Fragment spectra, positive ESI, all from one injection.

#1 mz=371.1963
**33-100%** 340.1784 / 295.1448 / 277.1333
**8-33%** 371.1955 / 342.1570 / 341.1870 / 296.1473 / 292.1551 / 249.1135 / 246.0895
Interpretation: Likely formula C21H26N2O4 ([M+H]+, ion C21H27N2O4+). It comes off at 2.9 min.
Structure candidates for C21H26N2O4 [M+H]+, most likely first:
- CON1C(=O)C2(c3ccccc31)C1CC3C(CO1)C1C2C3(C(C)O)CN1C: 0.35
- not listed: 0.65
Peak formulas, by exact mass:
- 371.1955 = C21H27N2O4+ (precursor)
- 342.1570 = C19H22N2O4+•
- 341.1870 = C20H25N2O3+ (loss of CH2O)
- 340.1784 = C20H24N2O3+•
- 295.1448 = C18H19N2O2+ (loss of C3H8O2)
- 292.1551 = C16H22NO4+ (loss of C5H5N)
- 277.1333 = C18H17N2O+ (loss of C3H10O3)
- 249.1135 = C17H15NO+•
- 246.0895 = C14H14O4+•

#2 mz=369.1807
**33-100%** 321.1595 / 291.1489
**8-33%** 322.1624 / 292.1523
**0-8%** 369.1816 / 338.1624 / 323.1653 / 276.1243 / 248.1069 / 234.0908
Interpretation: Likely formula C21H24N2O4 ([M+H]+, ion C21H25N2O4+). It comes off at 3.4 min.
Structure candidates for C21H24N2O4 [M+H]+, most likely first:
- C=CC12C[N+](C)([O-])C3C4COC(CC41)C1(C(=O)N(OC)c4ccccc41)C32: 0.17
- not listed: 0.83
Peak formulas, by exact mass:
- 369.1816 = C21H25N2O4+ (precursor)
- 321.1595 = C20H21N2O2+ (loss of CH4O2)
- 291.1489 = C19H19N2O+ (loss of C2H6O3)

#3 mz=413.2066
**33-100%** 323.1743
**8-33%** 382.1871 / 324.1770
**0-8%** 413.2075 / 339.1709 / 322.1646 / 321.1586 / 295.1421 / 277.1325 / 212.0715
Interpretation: Likely formula C23H28N2O5 ([M+H]+, ion C23H29N2O5+). It comes off at 3.4 min.
Structure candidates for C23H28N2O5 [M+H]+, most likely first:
- 19-(R)-Acetyldihydrogelsevirine, CON1C(=O)C2(c3ccccc31)C1CC3C(CO1)C1C2C3(C(C)OC(C)=O)CN1C: 0.29
- not listed: 0.71
Peak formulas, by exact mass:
- 413.2075 = C23H29N2O5+ (precursor)
- 382.1871 = C22H26N2O4+•
- 323.1743 = C20H23N2O2+ (loss of C3H6O3)
- 322.1646 = C17H24NO5+ (loss of C6H5N)
- 321.1586 = C20H21N2O2+ (loss of C3H8O3)
- 277.1325 = C18H17N2O+

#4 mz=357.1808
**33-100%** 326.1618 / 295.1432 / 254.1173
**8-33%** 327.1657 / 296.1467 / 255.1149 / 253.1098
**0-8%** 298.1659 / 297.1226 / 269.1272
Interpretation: Likely formula C20H24N2O4 ([M+H]+, ion C20H25N2O4+). It comes off at 3.4 min.
Structure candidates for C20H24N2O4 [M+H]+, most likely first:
- CC=C1CNC2CC3(C(=O)N(OC)c4cc(O)ccc43)C3CC1C2CO3: 0.08
- CCC1=NC2CC3(C(=O)N(OC)c4cc(OC)ccc43)C3CC1C2CO3: 0.08
- not listed: 0.84
Peak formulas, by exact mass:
- 326.1618 = C19H22N2O3+•
- 297.1226 = C17H17N2O3+ (loss of C3H8O)
- 295.1432 = C18H19N2O2+ (loss of C2H6O2)
- 269.1272 = C16H17N2O2+ (loss of C4H8O2)
- 254.1173 = C16H16NO2+
- 253.1098 = C16H15NO2+•

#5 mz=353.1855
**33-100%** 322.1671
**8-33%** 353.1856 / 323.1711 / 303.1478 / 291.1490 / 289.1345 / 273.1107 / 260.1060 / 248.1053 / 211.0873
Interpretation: Likely formula C21H24N2O3 ([M+H]+, ion C21H25N2O3+). It comes off at 3.1 min.
Peak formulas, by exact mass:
- 322.1671 = C20H22N2O2+•
- 303.1478 = C20H19N2O+ (loss of CH6O2)
- 291.1490 = C19H19N2O+ (loss of C2H6O2)
- 289.1345 = C19H17N2O+ (loss of C2H8O2)
- 260.1060 = C18H14NO+ (loss of C3H11NO2)
- 211.0873 = C13H11N2O+

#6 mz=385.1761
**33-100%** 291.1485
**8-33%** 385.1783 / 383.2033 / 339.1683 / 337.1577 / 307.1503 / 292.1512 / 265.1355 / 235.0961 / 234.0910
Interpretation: Composition C21H25N2O5+; not identified further. It comes off at 3.1 min.
Peak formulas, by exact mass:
- 385.1783 = C21H25N2O5+ (precursor)
- 339.1683 = C20H23N2O3+ (loss of CH2O2)
- 291.1485 = C19H19N2O+ (loss of C2H6O4)
- 235.0961 = C13H15O4+
- 234.0910 = C16H12NO+

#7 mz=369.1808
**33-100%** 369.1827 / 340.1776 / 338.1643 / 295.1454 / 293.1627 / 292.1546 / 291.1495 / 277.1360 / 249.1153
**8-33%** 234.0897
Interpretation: Likely formula C21H24N2O4 ([M+H]+, ion C21H25N2O4+). It comes off at 2.8 min.
Peak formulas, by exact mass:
- 340.1776 = C20H24N2O3+•
- 292.1546 = C16H22NO4+ (loss of C5H3N)
- 291.1495 = C19H19N2O+ (loss of C2H6O3)
- 249.1153 = C17H15NO+•

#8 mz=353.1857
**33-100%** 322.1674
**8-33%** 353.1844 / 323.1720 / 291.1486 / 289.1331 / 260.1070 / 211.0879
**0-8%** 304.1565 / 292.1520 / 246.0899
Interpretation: Composition C21H25N2O3+; not identified further. Likely class: Gelsemium alkaloids. It comes off at 3.1 min.
Peak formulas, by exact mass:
- 353.1844 = C21H25N2O3+ (precursor)
- 322.1674 = C20H22N2O2+•
- 291.1486 = C19H19N2O+ (loss of C2H6O2)
- 289.1331 = C19H17N2O+ (loss of C2H8O2)
- 260.1070 = C18H14NO+ (loss of C3H11NO2)

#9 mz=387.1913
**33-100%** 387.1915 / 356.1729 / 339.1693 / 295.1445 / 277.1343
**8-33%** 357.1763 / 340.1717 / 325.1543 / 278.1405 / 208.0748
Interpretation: Likely formula C21H26N2O5 ([M+H]+, ion C21H27N2O5+). Likely class: Gelsemium alkaloids. It comes off at 2.7 min.
Peak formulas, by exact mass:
- 387.1915 = C21H27N2O5+ (precursor)
- 356.1729 = C20H24N2O4+•
- 339.1693 = C20H23N2O3+ (loss of CH4O2)
- 325.1543 = C19H21N2O3+ (loss of C2H6O2)
- 295.1445 = C18H19N2O2+ (loss of C3H8O3)
- 277.1343 = C18H17N2O+
- 208.0748 = C14H10NO+

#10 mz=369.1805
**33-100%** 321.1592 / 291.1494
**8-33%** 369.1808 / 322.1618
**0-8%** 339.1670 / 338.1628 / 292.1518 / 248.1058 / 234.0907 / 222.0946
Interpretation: Likely formula C21H24N2O4 ([M+H]+, ion C21H25N2O4+). It comes off at 3.3 min.
Structure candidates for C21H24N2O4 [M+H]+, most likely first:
- C=CC12C[N+](C)([O-])C3C4COC(CC41)C1(C(=O)N(OC)c4ccccc41)C32: 0.17
- not listed: 0.83
Peak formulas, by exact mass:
- 369.1808 = C21H25N2O4+ (precursor)
- 321.1592 = C20H21N2O2+ (loss of CH4O2)
- 291.1494 = C19H19N2O+ (loss of C2H6O3)
- 248.1058 = C17H14NO+
- 234.0907 = C16H12NO+

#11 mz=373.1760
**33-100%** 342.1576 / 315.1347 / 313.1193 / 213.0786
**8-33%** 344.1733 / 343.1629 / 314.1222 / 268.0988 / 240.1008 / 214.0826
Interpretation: Likely formula C20H24N2O5 ([M+H]+, ion C20H25N2O5+). It comes off at 3.6 min.
Peak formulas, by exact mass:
- 344.1733 = C19H24N2O4+•
- 342.1576 = C19H22N2O4+•
- 315.1347 = C17H19N2O4+ (loss of C3H6O)
- 313.1193 = C17H17N2O4+ (loss of C3H8O)
- 268.0988 = C19H12N2+•
- 240.1008 = C15H14NO2+
- 213.0786 = C13H11NO2+•

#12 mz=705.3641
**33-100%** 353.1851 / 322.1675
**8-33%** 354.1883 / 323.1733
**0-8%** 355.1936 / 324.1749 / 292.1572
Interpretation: Composition C42H49N4O6+; not identified further. It comes off at 3.2 min.
Peak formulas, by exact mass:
- 353.1851 = C21H25N2O3+
- 322.1675 = C20H22N2O2+•

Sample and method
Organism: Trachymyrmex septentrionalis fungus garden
Acquired on: maXis
Method: C18 reversed phase, ESI, maXis Q-TOF
Extract: dichloromethane/methanol
Material: fungus garden
Dataset: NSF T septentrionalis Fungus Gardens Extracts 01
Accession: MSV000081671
